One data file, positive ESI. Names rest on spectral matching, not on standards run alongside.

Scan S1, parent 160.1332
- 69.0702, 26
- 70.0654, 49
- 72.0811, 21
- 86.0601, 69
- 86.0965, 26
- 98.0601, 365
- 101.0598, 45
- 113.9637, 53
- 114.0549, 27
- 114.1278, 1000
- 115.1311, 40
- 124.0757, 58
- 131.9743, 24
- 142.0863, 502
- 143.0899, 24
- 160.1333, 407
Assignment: Ion formula C8H18NO2+; adduct and structure open. Class: Carboxylic acids and derivatives. It comes off at 0.4 min.
Peak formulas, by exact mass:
- 70.0654 = C4H8N+ (loss of C4H10O2)
- 86.0601 = C4H8NO+ (loss of C4H10O)
- 98.0601 = C5H8NO+ (loss of C3H10O)
- 101.0598 = C5H9O2+ (loss of C3H9N)
- 114.1278 = C7H16N+ (loss of CH2O2)
- 160.1333 = precursor

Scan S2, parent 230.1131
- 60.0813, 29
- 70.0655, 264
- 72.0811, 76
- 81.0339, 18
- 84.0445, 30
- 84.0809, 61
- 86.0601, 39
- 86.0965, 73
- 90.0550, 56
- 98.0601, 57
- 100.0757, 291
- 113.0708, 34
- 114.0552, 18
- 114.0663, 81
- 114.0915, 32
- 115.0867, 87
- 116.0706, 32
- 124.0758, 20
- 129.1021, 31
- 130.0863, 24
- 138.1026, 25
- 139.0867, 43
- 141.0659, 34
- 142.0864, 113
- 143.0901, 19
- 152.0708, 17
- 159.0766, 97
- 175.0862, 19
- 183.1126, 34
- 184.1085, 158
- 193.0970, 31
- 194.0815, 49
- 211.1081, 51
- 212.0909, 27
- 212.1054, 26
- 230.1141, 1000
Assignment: Ion formula C9H16N3O4+; adduct and structure open. It comes off at 0.4 min.
Peak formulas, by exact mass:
- 60.0813 = C3H10N+
- 70.0655 = C4H8N+
- 72.0811 = C4H10N+
- 81.0339 = C5H5O+
- 84.0445 = C4H6NO+
- 84.0809 = C5H10N+
- 86.0601 = C4H8NO+
- 86.0965 = C5H12N+
- 90.0550 = C3H8NO2+
- 98.0601 = C5H8NO+
- 100.0757 = C5H10NO+
- 113.0708 = C5H9N2O+
- 114.0552 = C5H8NO2+
- 114.0663 = C4H8N3O+
- 114.0915 = C6H12NO+
- 115.0867 = C5H11N2O+
- 116.0706 = C5H10NO2+
- 124.0758 = C7H10NO+
- 129.1021 = C6H13N2O+
- 130.0863 = C6H12NO2+
- 138.1026 = C7H12N3+ (loss of C2H4O4)
- 139.0867 = C7H11N2O+ (loss of C2H5NO3)
- 141.0659 = C6H9N2O2+ (loss of C3H7NO2)
- 142.0864 = C7H12NO2+ (loss of C2H4N2O2)
- 152.0708 = C8H10NO2+ (loss of CH6N2O2)
- 159.0766 = C6H11N2O3+ (loss of C3H5NO)
- 184.1085 = C8H14N3O2+ (loss of CH2O2)
- 230.1141 = precursor

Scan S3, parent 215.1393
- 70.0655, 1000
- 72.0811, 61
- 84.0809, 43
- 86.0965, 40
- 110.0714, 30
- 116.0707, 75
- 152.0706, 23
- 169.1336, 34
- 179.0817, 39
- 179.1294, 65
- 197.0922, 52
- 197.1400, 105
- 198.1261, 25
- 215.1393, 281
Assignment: Ion formula C10H19N2O3+; adduct and structure open. Class: Carboxylic acids and derivatives. It comes off at 0.4 min.
Peak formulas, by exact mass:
- 70.0655 = C4H8N+
- 72.0811 = C4H10N+
- 84.0809 = C5H10N+
- 116.0707 = C5H10NO2+ (loss of C5H9NO)
- 215.1393 = precursor

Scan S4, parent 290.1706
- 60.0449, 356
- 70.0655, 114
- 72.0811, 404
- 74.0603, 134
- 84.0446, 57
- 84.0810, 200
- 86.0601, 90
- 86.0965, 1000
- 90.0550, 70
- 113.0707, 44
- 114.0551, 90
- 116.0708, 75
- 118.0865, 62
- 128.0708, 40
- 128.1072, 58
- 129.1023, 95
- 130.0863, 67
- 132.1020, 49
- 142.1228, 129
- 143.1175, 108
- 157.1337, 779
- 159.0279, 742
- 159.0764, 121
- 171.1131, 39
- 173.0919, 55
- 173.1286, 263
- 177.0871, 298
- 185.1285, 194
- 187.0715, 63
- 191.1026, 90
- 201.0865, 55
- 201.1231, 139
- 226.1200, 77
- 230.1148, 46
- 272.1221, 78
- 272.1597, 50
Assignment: C12H24N3O5+; most likely C12H23N3O5 as [M+H]+. No structure assigned. It comes off at 0.4 min.
Peak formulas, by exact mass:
- 60.0449 = C2H6NO+
- 70.0655 = C4H8N+
- 72.0811 = C4H10N+
- 74.0603 = C3H8NO+
- 84.0446 = C4H6NO+
- 84.0810 = C5H10N+
- 86.0601 = C4H8NO+
- 86.0965 = C5H12N+
- 90.0550 = C3H8NO2+
- 113.0707 = C5H9N2O+
- 114.0551 = C5H8NO2+
- 116.0708 = C5H10NO2+
- 118.0865 = C5H12NO2+
- 128.0708 = C6H10NO2+
- 128.1072 = C7H14NO+
- 129.1023 = C6H13N2O+
- 130.0863 = C6H12NO2+
- 132.1020 = C6H14NO2+
- 142.1228 = C8H16NO+
- 143.1175 = C7H15N2O+
- 157.1337 = C8H17N2O+
- 159.0764 = C6H11N2O3+
- 173.0919 = C7H13N2O3+
- 173.1286 = C8H17N2O2+
- 177.0871 = C6H13N2O4+
- 185.1285 = C9H17N2O2+
- 187.0715 = C7H11N2O4+
- 191.1026 = C7H15N2O4+ (loss of C5H9NO)
- 201.0865 = C8H13N2O4+ (loss of C4H11NO)
- 201.1231 = C9H17N2O3+ (loss of C3H7NO2)
- 272.1597 = C12H22N3O4+ (loss of H2O)
Chance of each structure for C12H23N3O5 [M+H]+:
- Leu-Ala-Ser, CC(C)CC(N)C(=O)NC(C)C(=O)NC(CO)C(=O)O: 0.26
- Ile-Ala-Ser, CCC(C)C(N)C(=O)NC(C)C(=O)NC(CO)C(=O)O: 0.06
- not listed: 0.68

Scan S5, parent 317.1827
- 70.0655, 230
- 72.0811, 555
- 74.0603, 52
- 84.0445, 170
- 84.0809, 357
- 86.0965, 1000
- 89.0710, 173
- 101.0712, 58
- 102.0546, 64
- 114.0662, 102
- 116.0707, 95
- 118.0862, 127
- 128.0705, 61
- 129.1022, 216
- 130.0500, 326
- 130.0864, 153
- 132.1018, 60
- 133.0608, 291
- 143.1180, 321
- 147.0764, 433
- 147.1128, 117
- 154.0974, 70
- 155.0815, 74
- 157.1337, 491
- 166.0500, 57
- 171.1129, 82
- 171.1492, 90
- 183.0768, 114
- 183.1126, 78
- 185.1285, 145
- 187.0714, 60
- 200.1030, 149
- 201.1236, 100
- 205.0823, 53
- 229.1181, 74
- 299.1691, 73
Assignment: C13H25N4O5+; most likely C13H24N4O5 as [M+H]+. No structure assigned. It comes off at 0.4 min.
Peak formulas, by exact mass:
- 70.0655 = C4H8N+
- 72.0811 = C4H10N+
- 74.0603 = C3H8NO+
- 84.0445 = C4H6NO+
- 84.0809 = C5H10N+
- 86.0965 = C5H12N+
- 89.0710 = C3H9N2O+
- 101.0712 = C4H9N2O+
- 102.0546 = C4H8NO2+
- 114.0662 = C4H8N3O+
- 116.0707 = C5H10NO2+
- 118.0862 = C5H12NO2+
- 128.0705 = C6H10NO2+
- 129.1022 = C6H13N2O+
- 130.0500 = C5H8NO3+
- 130.0864 = C6H12NO2+
- 132.1018 = C6H14NO2+
- 133.0608 = C4H9N2O3+
- 143.1180 = C7H15N2O+
- 147.0764 = C5H11N2O3+
- 147.1128 = C6H15N2O2+
- 154.0974 = C7H12N3O+
- 155.0815 = C7H11N2O2+
- 157.1337 = C8H17N2O+
- 166.0500 = C8H8NO3+
- 171.1129 = C8H15N2O2+
- 171.1492 = C9H19N2O+
- 183.0768 = C8H11N2O3+
- 183.1126 = C9H15N2O2+
- 185.1285 = C9H17N2O2+
- 187.0714 = C7H11N2O4+
- 200.1030 = C8H14N3O3+
- 201.1236 = C9H17N2O3+
- 205.0823 = C7H13N2O5+
- 229.1181 = C10H17N2O4+ (loss of C3H8N2O)

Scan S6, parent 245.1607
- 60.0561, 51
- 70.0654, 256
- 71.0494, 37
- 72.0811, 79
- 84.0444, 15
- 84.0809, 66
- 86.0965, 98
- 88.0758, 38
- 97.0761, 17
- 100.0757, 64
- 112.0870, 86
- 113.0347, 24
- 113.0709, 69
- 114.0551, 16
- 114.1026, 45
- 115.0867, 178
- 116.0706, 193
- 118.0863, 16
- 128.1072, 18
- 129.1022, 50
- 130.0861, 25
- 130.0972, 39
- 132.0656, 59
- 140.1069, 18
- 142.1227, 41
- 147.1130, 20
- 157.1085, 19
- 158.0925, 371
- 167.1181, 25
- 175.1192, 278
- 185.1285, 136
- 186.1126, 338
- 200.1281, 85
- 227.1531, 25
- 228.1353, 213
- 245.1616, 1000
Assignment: Putatively C4:0 N-Acyl Arginine (C10H20N4O3, [M+H]+): CCCC(=O)NC(CCCN=C(N)N)C(=O)O Regioisomers cannot be ruled out by MS2. It comes off at 0.4 min.
Peak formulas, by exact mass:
- 70.0654 = C4H8N+
- 71.0494 = C4H7O+
- 72.0811 = C4H10N+
- 88.0758 = C4H10NO+
- 97.0761 = C5H9N2+
- 100.0757 = C5H10NO+
- 112.0870 = C5H10N3+
- 113.0709 = C5H9N2O+
- 114.1026 = C5H12N3+
- 115.0867 = C5H11N2O+
- 116.0706 = C5H10NO2+
- 130.0972 = C5H12N3O+
- 140.1069 = C8H14NO+
- 142.1227 = C8H16NO+
- 157.1085 = C6H13N4O+ (loss of C4H8O2)
- 158.0925 = C6H12N3O2+ (loss of C4H9NO)
- 167.1181 = C9H15N2O+ (loss of CH6N2O2)
- 175.1192 = C6H15N4O2+ (loss of C4H6O)
- 185.1285 = C9H17N2O2+ (loss of CH4N2O)
- 186.1126 = C9H16NO3+ (loss of CH5N3)
- 228.1353 = C10H18N3O3+ (loss of NH3)
- 245.1616 = precursor

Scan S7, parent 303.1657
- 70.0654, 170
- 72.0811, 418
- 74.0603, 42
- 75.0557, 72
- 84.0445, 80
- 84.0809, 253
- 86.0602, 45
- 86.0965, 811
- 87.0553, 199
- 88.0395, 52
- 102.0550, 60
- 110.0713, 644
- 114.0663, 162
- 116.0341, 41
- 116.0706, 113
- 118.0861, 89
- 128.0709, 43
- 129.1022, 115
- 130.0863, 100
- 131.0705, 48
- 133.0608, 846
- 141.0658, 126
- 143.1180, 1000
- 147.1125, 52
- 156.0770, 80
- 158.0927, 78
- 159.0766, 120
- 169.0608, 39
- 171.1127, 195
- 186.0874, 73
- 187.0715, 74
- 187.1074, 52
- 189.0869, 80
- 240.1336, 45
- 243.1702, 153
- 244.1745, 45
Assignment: C12H23N4O5+; most likely C12H22N4O5 as [M+H]+. No structure assigned. Class: Polypeptides. It comes off at 0.4 min.
Peak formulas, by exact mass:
- 70.0654 = C4H8N+
- 72.0811 = C4H10N+
- 74.0603 = C3H8NO+
- 75.0557 = C2H7N2O+
- 84.0445 = C4H6NO+
- 84.0809 = C5H10N+
- 86.0602 = C4H8NO+
- 86.0965 = C5H12N+
- 87.0553 = C3H7N2O+
- 88.0395 = C3H6NO2+
- 102.0550 = C4H8NO2+
- 110.0713 = C5H8N3+
- 114.0663 = C4H8N3O+
- 116.0341 = C4H6NO3+
- 116.0706 = C5H10NO2+
- 118.0861 = C5H12NO2+
- 128.0709 = C6H10NO2+
- 129.1022 = C6H13N2O+
- 130.0863 = C6H12NO2+
- 131.0705 = C6H11O3+
- 133.0608 = C4H9N2O3+
- 141.0658 = C6H9N2O2+
- 143.1180 = C7H15N2O+
- 147.1125 = C6H15N2O2+
- 156.0770 = C6H10N3O2+
- 158.0927 = C6H12N3O2+
- 159.0766 = C6H11N2O3+
- 171.1127 = C8H15N2O2+
- 186.0874 = C7H12N3O3+
- 187.0715 = C7H11N2O4+
- 187.1074 = C8H15N2O3+
- 189.0869 = C7H13N2O4+
- 240.1336 = C11H18N3O3+ (loss of CH5NO2)

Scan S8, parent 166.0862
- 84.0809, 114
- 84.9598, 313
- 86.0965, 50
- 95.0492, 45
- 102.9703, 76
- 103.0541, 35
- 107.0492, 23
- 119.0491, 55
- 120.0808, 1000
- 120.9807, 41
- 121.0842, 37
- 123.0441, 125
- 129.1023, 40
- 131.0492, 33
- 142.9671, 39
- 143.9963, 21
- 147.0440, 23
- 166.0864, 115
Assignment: Ion formula C9H12NO2+; adduct and structure open. It comes off at 0.4 min.
Peak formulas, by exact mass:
- 84.0809 = C5H10N+ (loss of C4H2O2)
- 95.0492 = C6H7O+ (loss of C3H5NO)
- 119.0491 = C8H7O+ (loss of CH5NO)
- 120.0808 = C8H10N+ (loss of CH2O2)
- 123.0441 = C7H7O2+ (loss of C2H5N)
- 166.0864 = precursor
